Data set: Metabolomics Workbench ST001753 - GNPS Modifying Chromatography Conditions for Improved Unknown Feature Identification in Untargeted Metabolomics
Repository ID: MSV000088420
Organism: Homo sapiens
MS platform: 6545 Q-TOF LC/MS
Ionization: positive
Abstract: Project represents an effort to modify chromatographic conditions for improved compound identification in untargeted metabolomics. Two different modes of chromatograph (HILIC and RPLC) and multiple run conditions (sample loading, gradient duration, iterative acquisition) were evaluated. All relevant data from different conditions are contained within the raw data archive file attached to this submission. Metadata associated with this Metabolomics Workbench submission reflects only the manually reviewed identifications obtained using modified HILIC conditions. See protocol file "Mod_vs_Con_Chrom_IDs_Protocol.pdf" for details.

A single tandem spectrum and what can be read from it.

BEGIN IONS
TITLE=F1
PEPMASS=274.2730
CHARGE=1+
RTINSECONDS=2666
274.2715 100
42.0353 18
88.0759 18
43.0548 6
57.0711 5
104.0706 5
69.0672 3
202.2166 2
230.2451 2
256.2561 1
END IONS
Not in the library, but it fragments like 2,2'-(Tetradecylimino)diethanol (CCCCCCCCCCCCCCN(CCO)CCO) offset by -28.0313 = -C2H4. Formula C16H35NO2, [M+H]+. Probably C2H4 fewer (chain two carbons shorter); the site is not known. The formula is firmer than the structure.
Fragment ions: m/z 42.0353 C2H4N+ | m/z 43.0548 C3H7+ | m/z 57.0711 C4H9+ | m/z 88.0759 C4H10NO+ | m/z 274.2715 C16H36NO2+ precursor
